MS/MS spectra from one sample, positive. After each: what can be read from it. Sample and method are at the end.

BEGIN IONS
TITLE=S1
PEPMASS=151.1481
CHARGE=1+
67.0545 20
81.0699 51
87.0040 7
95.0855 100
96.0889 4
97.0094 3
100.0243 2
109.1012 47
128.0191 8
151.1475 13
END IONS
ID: Ion formula C11H19+; adduct and structure open. Eluted at 281 s.
Peak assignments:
  67.0545: C5H7+ (C6H12 lost)
  81.0699: C6H9+ (C5H10 lost)
  95.0855: C7H11+ (C4H8 lost)
  109.1012: C8H13+ (C3H6 lost)
  151.1475: C11H19+ precursor

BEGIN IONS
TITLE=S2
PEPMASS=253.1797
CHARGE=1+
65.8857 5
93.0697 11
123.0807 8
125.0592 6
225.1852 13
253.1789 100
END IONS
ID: Ion formula C15H25O3+; adduct and structure open. Eluted at 278 s.
Chance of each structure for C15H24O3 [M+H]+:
  CCC(C)OC=C1C(=O)C2(C)CCC1C(C)(C)O2: 0.11
  CC(C)(CO)C(=O)OCC1=CCC2CC1C2(C)C: 0.03
  something else: 0.86
Peak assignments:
  93.0697: C7H9+
  123.0807: C8H11O+
  125.0592: C7H9O2+
  225.1852: C14H25O2+ (CO lost)
  253.1789: C15H25O3+ precursor

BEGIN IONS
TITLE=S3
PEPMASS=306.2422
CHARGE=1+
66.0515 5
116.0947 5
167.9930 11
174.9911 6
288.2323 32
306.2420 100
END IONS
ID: Ion formula C19H32NO2+; adduct and structure open. Eluted at 270 s.
Peak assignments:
  288.2323: C19H30NO+ (H2O lost)
  306.2420: C19H32NO2+ precursor

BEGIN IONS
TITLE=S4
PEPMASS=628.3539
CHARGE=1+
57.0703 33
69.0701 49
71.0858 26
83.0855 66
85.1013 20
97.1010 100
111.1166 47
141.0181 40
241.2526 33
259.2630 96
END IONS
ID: Likely formula C28H50O14 ([M+NH4]+, ion C28H54NO14+). Class: Fatty Acyls. Eluted at 279 s.
Peak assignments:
  57.0703: C4H9+
  69.0701: C5H9+
  71.0858: C5H11+
  83.0855: C6H11+
  85.1013: C6H13+
  97.1010: C7H13+
  111.1166: C8H15+
  141.0181: C6H5O4+
  241.2526: C16H33O+
  259.2630: C16H35O2+

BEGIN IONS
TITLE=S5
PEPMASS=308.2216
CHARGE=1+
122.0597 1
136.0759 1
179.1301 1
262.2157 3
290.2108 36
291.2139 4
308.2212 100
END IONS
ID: Likely formula C18H29NO3 ([M+H]+, ion C18H30NO3+). Eluted at 236 s.
Chance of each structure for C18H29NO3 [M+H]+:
  1-hydroxy-12-(5-hydroxy-6-methylpyridin-2-yl)dodecan-6-one, Cc1nc(CCCCCCC(=O)CCCCCO)ccc1O: 0.06
  12-(4-hydroxyanilino)dodecanoic acid, O=C(O)CCCCCCCCCCCNc1ccc(O)cc1: 0.04
  O=C(O)CC1(CN2CC3(CCCCC3)CC2=O)CCCCC1: 0.03
  something else: 0.87
Peak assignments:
  262.2157: C17H28NO+ (CH2O2 lost)
  290.2108: C18H28NO2+ (H2O lost)
  308.2212: C18H30NO3+ precursor

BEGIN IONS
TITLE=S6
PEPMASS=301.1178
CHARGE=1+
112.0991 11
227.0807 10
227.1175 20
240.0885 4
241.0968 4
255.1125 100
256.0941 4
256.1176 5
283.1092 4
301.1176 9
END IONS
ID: Ion formula C16H17N2O4+; adduct and structure open. Eluted at 209 s.
Peak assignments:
  227.0807: C13H11N2O2+ (C3H6O2 lost)
  227.1175: C14H15N2O+ (C2H2O3 lost)
  255.1125: C15H15N2O2+ (CH2O2 lost)
  301.1176: C16H17N2O4+ precursor

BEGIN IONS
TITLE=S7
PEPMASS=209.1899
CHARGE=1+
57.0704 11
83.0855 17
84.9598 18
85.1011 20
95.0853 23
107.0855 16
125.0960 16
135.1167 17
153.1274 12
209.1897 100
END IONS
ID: Ion formula C14H25O+; adduct and structure open. Eluted at 318 s.
Chance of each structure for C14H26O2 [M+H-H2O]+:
  2,4,7,9-Tetramethyl-5-decyne-4,7-diol, CC(C)CC(C)(O)C#CC(C)(O)CC(C)C: 0.30
  something else: 0.70
Peak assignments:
  57.0704: C4H9+
  83.0855: C6H11+
  85.1011: C6H13+
  95.0853: C7H11+
  107.0855: C8H11+
  125.0960: C8H13O+ (C6H12 lost)
  135.1167: C10H15+ (C4H10O lost)
  153.1274: C10H17O+ (C4H8 lost)
  209.1897: C14H25O+ precursor

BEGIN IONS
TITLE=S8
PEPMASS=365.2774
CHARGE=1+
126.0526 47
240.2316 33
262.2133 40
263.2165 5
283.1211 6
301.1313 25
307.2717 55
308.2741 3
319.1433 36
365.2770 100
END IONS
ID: Lauramidopropyl betaine, CCCCCCCCCCCC(=O)NCCC[N+](C)(C)CC(=O)[O-] or a close isomer (C19H38N2O3, [M+Na]+). Class: Carboxylic acids and derivatives. Eluted at 294 s.
Chance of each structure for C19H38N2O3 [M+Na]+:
  Lauramidopropyl betaine, CCCCCCCCCCCC(=O)NCCC[N+](C)(C)CC(=O)[O-]: 0.90
  something else: 0.10
Peak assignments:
  126.0526: C4H9NNaO2+
  240.2316: C15H30NO+
  262.2133: C15H29NNaO+
  307.2717: C17H36N2NaO+ (C2H2O2 lost)
  365.2770: C19H38N2NaO3+ precursor

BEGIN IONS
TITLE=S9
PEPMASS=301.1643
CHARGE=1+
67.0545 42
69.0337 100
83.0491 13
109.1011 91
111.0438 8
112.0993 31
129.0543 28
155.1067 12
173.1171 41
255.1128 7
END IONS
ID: Ion formula C15H25O6+; adduct and structure open. Eluted at 229 s.
Peak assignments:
  67.0545: C5H7+
  69.0337: C4H5O+
  83.0491: C5H7O+
  109.1011: C8H13+
  111.0438: C6H7O2+
  129.0543: C6H9O3+
  155.1067: C9H15O2+
  173.1171: C9H17O3+

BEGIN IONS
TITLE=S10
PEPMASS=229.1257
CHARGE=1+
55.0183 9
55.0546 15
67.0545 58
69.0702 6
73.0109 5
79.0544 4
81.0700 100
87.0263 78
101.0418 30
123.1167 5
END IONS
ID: Ion formula C12H21O2S+; adduct and structure open. Eluted at 263 s.
Peak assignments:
  55.0183: C3H3O+
  55.0546: C4H7+
  67.0545: C5H7+
  69.0702: C5H9+
  73.0109: C3H5S+
  79.0544: C6H7+
  81.0700: C6H9+
  87.0263: C4H7S+
  101.0418: C5H9S+
  123.1167: C9H15+

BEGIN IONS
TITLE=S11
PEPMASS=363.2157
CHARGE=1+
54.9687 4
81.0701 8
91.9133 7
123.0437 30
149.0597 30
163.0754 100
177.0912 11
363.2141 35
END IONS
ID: Ion formula C21H31O5+; adduct and structure open. Eluted at 272 s.
Peak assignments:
  81.0701: C6H9+
  123.0437: C7H7O2+
  149.0597: C9H9O2+
  163.0754: C10H11O2+
  177.0912: C11H13O2+
  363.2141: C21H31O5+ precursor

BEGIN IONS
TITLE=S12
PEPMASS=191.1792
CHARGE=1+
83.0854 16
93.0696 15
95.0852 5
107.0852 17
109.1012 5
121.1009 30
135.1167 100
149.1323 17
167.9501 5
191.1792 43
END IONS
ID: Ion formula C14H23+; adduct and structure open. Eluted at 319 s.
Peak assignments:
  83.0854: C6H11+
  93.0696: C7H9+ (C7H14 lost)
  95.0852: C7H11+ (C7H12 lost)
  107.0852: C8H11+ (C6H12 lost)
  109.1012: C8H13+ (C6H10 lost)
  121.1009: C9H13+ (C5H10 lost)
  135.1167: C10H15+ (C4H8 lost)
  149.1323: C11H17+ (C3H6 lost)
  191.1792: C14H23+ precursor

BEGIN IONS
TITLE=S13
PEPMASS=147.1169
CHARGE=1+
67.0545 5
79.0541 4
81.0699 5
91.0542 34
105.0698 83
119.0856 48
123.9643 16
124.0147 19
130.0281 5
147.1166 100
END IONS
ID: Ion formula C11H15+; adduct and structure open. Eluted at 254 s.
Peak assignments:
  67.0545: C5H7+ (C6H8 lost)
  79.0541: C6H7+ (C5H8 lost)
  81.0699: C6H9+ (C5H6 lost)
  91.0542: C7H7+ (C4H8 lost)
  105.0698: C8H9+ (C3H6 lost)
  119.0856: C9H11+ (C2H4 lost)
  147.1166: C11H15+ precursor

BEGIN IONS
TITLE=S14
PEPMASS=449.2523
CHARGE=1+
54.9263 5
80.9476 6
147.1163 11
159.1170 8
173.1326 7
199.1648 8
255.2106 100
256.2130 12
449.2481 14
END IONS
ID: Ion formula C25H37O7+; adduct and structure open. Class: Steroids and steroid derivatives. Eluted at 325 s.
Chance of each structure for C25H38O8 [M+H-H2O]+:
  Androsterone glucuronide, CC12CCC3C(CCC4CC(OC5OC(C(=O)O)C(O)C(O)C5O)CCC43C)C1CCC2=O: 0.30
  5alpha-dihydrotestosterone 17-O-(beta-glucuronate), CC12CCC(=O)CC1CCC1C2CCC2(C)C(OC3OC(C(=O)O)C(O)C(O)C3O)CCC12: 0.12
  something else: 0.58
Peak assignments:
  147.1163: C11H15+
  159.1170: C12H15+
  173.1326: C13H17+
  255.2106: C19H27+
  449.2481: C25H37O7+ precursor

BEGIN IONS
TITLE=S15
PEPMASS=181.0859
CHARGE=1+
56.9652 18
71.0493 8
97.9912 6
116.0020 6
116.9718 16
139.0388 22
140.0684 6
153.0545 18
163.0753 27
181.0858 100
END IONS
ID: Ion formula C10H13O3+; adduct and structure open. Eluted at 264 s.
Peak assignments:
  71.0493: C4H7O+
  139.0388: C7H7O3+ (C3H6 lost)
  153.0545: C8H9O3+ (C2H4 lost)
  163.0753: C10H11O2+ (H2O lost)
  181.0858: C10H13O3+ precursor

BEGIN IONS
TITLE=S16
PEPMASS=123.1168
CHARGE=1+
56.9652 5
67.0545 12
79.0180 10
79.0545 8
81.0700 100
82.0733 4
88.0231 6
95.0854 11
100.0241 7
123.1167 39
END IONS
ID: Ion formula C9H15+; adduct and structure open. Eluted at 224 s.
Peak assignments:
  67.0545: C5H7+ (C4H8 lost)
  79.0545: C6H7+ (C3H8 lost)
  81.0700: C6H9+ (C3H6 lost)
  95.0854: C7H11+ (C2H4 lost)
  123.1167: C9H15+ precursor

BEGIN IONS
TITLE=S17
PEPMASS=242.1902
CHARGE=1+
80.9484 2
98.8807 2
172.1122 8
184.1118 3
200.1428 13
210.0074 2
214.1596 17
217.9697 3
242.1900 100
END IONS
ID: Ion formula C17H24N+; adduct and structure open. Eluted at 347 s.
Peak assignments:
  172.1122: C12H14N+ (C5H10 lost)
  184.1118: C13H14N+ (C4H10 lost)
  200.1428: C14H18N+ (C3H6 lost)
  214.1596: C15H20N+ (C2H4 lost)
  242.1900: C17H24N+ precursor

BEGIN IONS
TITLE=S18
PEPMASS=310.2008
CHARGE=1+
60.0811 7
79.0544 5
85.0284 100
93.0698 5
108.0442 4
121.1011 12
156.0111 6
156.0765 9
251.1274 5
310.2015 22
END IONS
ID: Lipid: CAR 10:3 (C17H27NO4, [M+H]+). Eluted at 232 s.
Peak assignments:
  60.0811: C3H10N+
  79.0544: C6H7+
  85.0284: C4H5O2+
  93.0698: C7H9+
  108.0442: C6H6NO+
  121.1011: C9H13+
  251.1274: C14H19O4+ (C3H9N lost)
  310.2015: C17H28NO4+ precursor

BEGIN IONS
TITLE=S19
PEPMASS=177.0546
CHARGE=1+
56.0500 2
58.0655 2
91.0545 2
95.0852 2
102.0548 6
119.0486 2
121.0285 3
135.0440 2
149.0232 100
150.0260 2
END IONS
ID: Ion formula C10H9O3+; adduct and structure open. Eluted at 298 s.
Peak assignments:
  149.0232: C8H5O3+ (C2H4 lost)

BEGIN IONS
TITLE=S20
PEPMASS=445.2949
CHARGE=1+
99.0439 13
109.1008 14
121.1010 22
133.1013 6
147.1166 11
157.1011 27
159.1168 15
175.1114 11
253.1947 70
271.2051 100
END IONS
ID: Likely formula C27H40O5 ([M+H]+, ion C27H41O5+). Class: Steroids and steroid derivatives. Eluted at 368 s.
Peak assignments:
  99.0439: C5H7O2+
  109.1008: C8H13+
  121.1010: C9H13+
  133.1013: C10H13+
  147.1166: C11H15+
  157.1011: C12H13+
  159.1168: C12H15+
  175.1114: C12H15O+
  253.1947: C19H25+
  271.2051: C19H27O+

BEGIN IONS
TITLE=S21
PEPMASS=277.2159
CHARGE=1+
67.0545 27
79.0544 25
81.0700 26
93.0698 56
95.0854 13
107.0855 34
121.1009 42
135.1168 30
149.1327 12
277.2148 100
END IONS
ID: Ion formula C18H29O2+; adduct and structure open. Class: Fatty Acyls. Eluted at 315 s.
Peak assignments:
  67.0545: C5H7+
  79.0544: C6H7+
  81.0700: C6H9+
  93.0698: C7H9+
  95.0854: C7H11+
  107.0855: C8H11+
  121.1009: C9H13+
  135.1168: C10H15+
  149.1327: C11H17+
  277.2148: C18H29O2+ precursor

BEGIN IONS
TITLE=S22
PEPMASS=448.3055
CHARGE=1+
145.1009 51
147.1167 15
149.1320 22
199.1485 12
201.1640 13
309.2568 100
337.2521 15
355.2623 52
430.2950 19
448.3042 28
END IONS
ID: Ion formula C26H42NO5+; adduct and structure open. Class: Steroids and steroid derivatives. Eluted at 286 s.
Peak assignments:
  145.1009: C11H13+
  147.1167: C11H15+
  149.1320: C11H17+
  199.1485: C15H19+
  201.1640: C15H21+
  309.2568: C23H33+
  337.2521: C24H33O+
  355.2623: C24H35O2+ (C2H7NO3 lost)
  430.2950: C26H40NO4+ (H2O lost)
  448.3042: C26H42NO5+ precursor

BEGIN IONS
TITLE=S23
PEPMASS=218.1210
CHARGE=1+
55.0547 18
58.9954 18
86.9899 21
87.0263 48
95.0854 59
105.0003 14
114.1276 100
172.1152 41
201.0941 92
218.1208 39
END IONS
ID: Likely formula C10H19NO2S ([M+H]+, ion C10H20NO2S+). Class: Carboxylic acids and derivatives. Eluted at 205 s.
Chance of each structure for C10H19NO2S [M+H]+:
  2-hexyl-1,3-thiazolidine-4-carboxylic acid, CCCCCCC1NC(C(=O)O)CS1: 0.38
  something else: 0.62
Peak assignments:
  55.0547: C4H7+
  58.9954: C2H3S+
  86.9899: C3H3OS+
  87.0263: C4H7S+
  95.0854: C7H11+
  105.0003: C3H5O2S+
  114.1276: C7H16N+
  172.1152: C9H18NS+ (CH2O2 lost)
  201.0941: C10H17O2S+ (NH3 lost)
  218.1208: C10H20NO2S+ precursor

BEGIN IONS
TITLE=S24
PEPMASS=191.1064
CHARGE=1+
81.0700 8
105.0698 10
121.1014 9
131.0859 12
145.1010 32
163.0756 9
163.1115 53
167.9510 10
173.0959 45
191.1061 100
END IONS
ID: Ion formula C12H15O2+; adduct and structure open. Eluted at 212 s.
Peak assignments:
  81.0700: C6H9+
  105.0698: C8H9+ (C4H6O2 lost)
  121.1014: C9H13+ (C3H2O2 lost)
  131.0859: C10H11+ (C2H4O2 lost)
  145.1010: C11H13+ (CH2O2 lost)
  163.0756: C10H11O2+ (C2H4 lost)
  163.1115: C11H15O+ (CO lost)
  173.0959: C12H13O+ (H2O lost)
  191.1061: C12H15O2+ precursor

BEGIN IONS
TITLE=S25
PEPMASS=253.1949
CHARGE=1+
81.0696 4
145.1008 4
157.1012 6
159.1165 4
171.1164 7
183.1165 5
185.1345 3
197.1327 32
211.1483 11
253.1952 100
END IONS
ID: Ion formula C19H25+; adduct and structure open. Eluted at 253 s.
Peak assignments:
  81.0696: C6H9+
  145.1008: C11H13+
  157.1012: C12H13+ (C7H12 lost)
  159.1165: C12H15+ (C7H10 lost)
  171.1164: C13H15+ (C6H10 lost)
  183.1165: C14H15+ (C5H10 lost)
  197.1327: C15H17+ (C4H8 lost)
  211.1483: C16H19+ (C3H6 lost)
  253.1952: C19H25+ precursor

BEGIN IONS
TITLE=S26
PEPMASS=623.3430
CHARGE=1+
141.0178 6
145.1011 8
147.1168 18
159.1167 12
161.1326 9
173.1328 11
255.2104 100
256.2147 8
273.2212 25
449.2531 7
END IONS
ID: Likely formula C33H50O11 ([M+H]+, ion C33H51O11+). Class: Steroids and steroid derivatives. Eluted at 325 s.
Chance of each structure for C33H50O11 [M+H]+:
  CC1C2C(CC3C4CCC5CC(OC6OC(C(=O)O)C(O)C(O)C6O)CCC5(C)C4CCC32C)OC12CCC(C(=O)O)CO2 (in silico): 0.14
  something else: 0.86
Peak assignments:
  141.0178: C6H5O4+
  145.1011: C11H13+
  147.1168: C11H15+
  159.1167: C12H15+
  161.1326: C12H17+
  173.1328: C13H17+
  255.2104: C19H27+
  273.2212: C19H29O+
  449.2531: C25H37O7+

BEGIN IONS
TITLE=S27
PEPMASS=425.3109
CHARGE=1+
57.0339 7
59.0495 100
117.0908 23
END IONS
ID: Best structure, with high confidence: PPG (7), CC(O)COC(C)COC(C)COC(C)COC(C)COC(C)COC(C)CO (C21H44O8, [M+H]+). Class: Organooxygen compounds. Eluted at 254 s.
Chance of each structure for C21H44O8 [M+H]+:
  PPG (7), CC(O)COC(C)COC(C)COC(C)COC(C)COC(C)COC(C)CO: 0.98
  something else: 0.02
Peak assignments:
  57.0339: C3H5O+
  59.0495: C3H7O+
  117.0908: C6H13O2+

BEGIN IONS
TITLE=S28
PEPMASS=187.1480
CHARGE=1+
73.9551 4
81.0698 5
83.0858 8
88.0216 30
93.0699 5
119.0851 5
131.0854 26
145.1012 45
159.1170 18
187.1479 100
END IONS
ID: Ion formula C14H19+; adduct and structure open. Eluted at 307 s.
Peak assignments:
  81.0698: C6H9+
  83.0858: C6H11+
  93.0699: C7H9+ (C7H10 lost)
  119.0851: C9H11+ (C5H8 lost)
  131.0854: C10H11+ (C4H8 lost)
  145.1012: C11H13+ (C3H6 lost)
  159.1170: C12H15+ (C2H4 lost)
  187.1479: C14H19+ precursor

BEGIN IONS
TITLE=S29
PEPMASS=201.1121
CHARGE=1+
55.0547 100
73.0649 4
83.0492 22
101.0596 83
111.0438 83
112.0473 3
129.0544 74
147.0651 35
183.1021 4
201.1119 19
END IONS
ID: Ion formula C10H17O4+; adduct and structure open. Eluted at 235 s.
Peak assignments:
  55.0547: C4H7+
  73.0649: C4H9O+
  83.0492: C5H7O+
  101.0596: C5H9O2+
  111.0438: C6H7O2+ (C4H10O2 lost)
  129.0544: C6H9O3+ (C4H8O lost)
  147.0651: C6H11O4+ (C4H6 lost)
  201.1119: C10H17O4+ precursor

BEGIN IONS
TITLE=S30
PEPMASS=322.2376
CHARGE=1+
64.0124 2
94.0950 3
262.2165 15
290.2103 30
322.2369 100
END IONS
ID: Likely formula C19H31NO3 ([M+H]+, ion C19H32NO3+). Eluted at 287 s.
Chance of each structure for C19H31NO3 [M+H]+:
  COC(=O)CC1(CN2CC3(CCCCC3)CC2=O)CCCCC1 (in silico): 0.09
  methyl 12-(4-hydroxyanilino)dodecanoate, COC(=O)CCCCCCCCCCCNc1ccc(O)cc1: 0.04
  N-(4-butoxyphenyl)-2-methoxy-2-methylheptanamide, CCCCCC(C)(OC)C(=O)Nc1ccc(OCCCC)cc1: 0.03
  something else: 0.84
Peak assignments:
  262.2165: C17H28NO+ (C2H4O2 lost)
  290.2103: C18H28NO2+ (CH4O lost)
  322.2369: C19H32NO3+ precursor

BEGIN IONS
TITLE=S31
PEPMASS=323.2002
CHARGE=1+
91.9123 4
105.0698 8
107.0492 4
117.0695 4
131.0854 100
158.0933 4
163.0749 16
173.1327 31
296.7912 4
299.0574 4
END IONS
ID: Ion formula C22H27O2+; adduct and structure open. Eluted at 355 s.
Peak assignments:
  105.0698: C8H9+
  131.0854: C10H11+
  163.0749: C10H11O2+
  173.1327: C13H17+

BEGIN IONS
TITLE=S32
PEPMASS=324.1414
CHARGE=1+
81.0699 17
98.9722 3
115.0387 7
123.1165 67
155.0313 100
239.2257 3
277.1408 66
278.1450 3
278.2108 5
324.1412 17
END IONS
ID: Likely formula C14H23NO6 ([M+Na]+, ion C14H23NNaO6+). Class: Fatty Acyls. Eluted at 337 s.
Peak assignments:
  81.0699: C6H9+
  115.0387: C5H7O3+
  123.1165: C9H15+
  155.0313: C5H8NaO4+
  324.1412: C14H23NNaO6+ precursor

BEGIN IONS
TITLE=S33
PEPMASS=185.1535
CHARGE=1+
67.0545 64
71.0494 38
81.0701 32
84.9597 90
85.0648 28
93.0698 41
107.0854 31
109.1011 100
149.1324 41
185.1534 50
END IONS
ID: Ion formula C11H21O2+; adduct and structure open. Eluted at 260 s.
Chance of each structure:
  undecane-2,10-dione, CC(=O)CCCCCCCC(C)=O as [M+H]+: 0.11
  4,6-dihydroxy-9-methyldecan-2-one, CC(=O)CC(O)CC(O)CCC(C)C as [M+H-H2O]+: 0.04
  something else: 0.85
Peak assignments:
  67.0545: C5H7+
  71.0494: C4H7O+
  81.0701: C6H9+
  85.0648: C5H9O+
  93.0698: C7H9+ (C4H12O2 lost)
  107.0854: C8H11+ (C3H10O2 lost)
  109.1011: C8H13+ (C3H8O2 lost)
  149.1324: C11H17+ (2 H2O lost)
  185.1534: C11H21O2+ precursor

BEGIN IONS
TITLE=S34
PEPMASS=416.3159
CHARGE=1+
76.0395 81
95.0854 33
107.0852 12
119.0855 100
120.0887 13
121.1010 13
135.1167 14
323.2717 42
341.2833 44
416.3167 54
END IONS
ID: Ion formula C26H42NO3+; adduct and structure open. Class: Steroids and steroid derivatives. Eluted at 351 s.
Peak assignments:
  76.0395: C2H6NO2+
  95.0854: C7H11+
  107.0852: C8H11+
  119.0855: C9H11+
  121.1010: C9H13+
  135.1167: C10H15+
  341.2833: C24H37O+ (C2H5NO2 lost)
  416.3167: C26H42NO3+ precursor

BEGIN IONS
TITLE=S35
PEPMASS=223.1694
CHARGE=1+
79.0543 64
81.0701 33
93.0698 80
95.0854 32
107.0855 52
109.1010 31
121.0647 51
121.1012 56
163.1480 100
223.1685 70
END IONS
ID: Ion formula C14H23O2+; adduct and structure open. Eluted at 238 s.
Peak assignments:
  79.0543: C6H7+
  81.0701: C6H9+
  93.0698: C7H9+
  95.0854: C7H11+
  107.0855: C8H11+
  109.1010: C8H13+
  121.0647: C8H9O+
  121.1012: C9H13+
  163.1480: C12H19+ (C2H4O2 lost)
  223.1685: C14H23O2+ precursor

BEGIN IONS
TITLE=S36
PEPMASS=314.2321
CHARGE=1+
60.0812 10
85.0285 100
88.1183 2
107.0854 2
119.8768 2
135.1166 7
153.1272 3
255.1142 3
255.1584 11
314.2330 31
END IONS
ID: Lipid CAR 10:1 (C17H32NO4, [M]+), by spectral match. Belongs to acylcarnitine. Eluted at 262 s.
Peak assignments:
  60.0812: C3H10N+
  85.0285: C4H5O2+
  135.1166: C10H15+
  153.1272: C10H17O+
  255.1584: C14H23O4+ (C3H9N lost)
  314.2330: C17H32NO4+ precursor

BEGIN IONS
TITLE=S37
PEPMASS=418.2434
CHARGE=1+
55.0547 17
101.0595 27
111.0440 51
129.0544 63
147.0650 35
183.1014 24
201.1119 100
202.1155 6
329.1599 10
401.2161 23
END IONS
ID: Ion formula C20H36NO8+; adduct and structure open. Eluted at 322 s.
Peak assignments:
  55.0547: C4H7+
  101.0595: C5H9O2+
  111.0440: C6H7O2+
  129.0544: C6H9O3+
  147.0650: C6H11O4+
  183.1014: C10H15O3+
  201.1119: C10H17O4+
  329.1599: C16H25O7+ (C4H11NO lost)
  401.2161: C20H33O8+ (NH3 lost)

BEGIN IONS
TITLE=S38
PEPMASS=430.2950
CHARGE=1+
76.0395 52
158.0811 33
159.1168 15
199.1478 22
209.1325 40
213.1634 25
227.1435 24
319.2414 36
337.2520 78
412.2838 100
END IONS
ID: Level 2: glycocholic acid | C26H43NO6 | [M+H-2H2O]+ | CC(CCC(=O)NCC(=O)O)C1CCC2C3C(O)CC4CC(O)CCC4(C)C3CC(O)C12C. (Lipids and lipid-like molecules > Steroids and steroid derivatives). Eluted at 270 s.
Peak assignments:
  76.0395: C2H6NO2+
  158.0811: C7H12NO3+
  159.1168: C12H15+
  199.1478: C15H19+
  209.1325: C16H17+
  213.1634: C16H21+
  227.1435: C16H19O+
  319.2414: C24H31+
  337.2520: C24H33O+ (C2H7NO3 lost)
  412.2838: C26H38NO3+ (H2O lost)

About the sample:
Species: Homo sapiens
MS platform: Q Exactive
Extract: methanol-water (4:1)
Clinical group: sleep deprivation
Method: C18 positive mode Q Exactive
Sampling clock time: 11:15
Time: Visit2
Material: blood plasma
Study: ONR Primary - Human-Plasma
Keywords: GNPS, metabolomics, sleep, humans
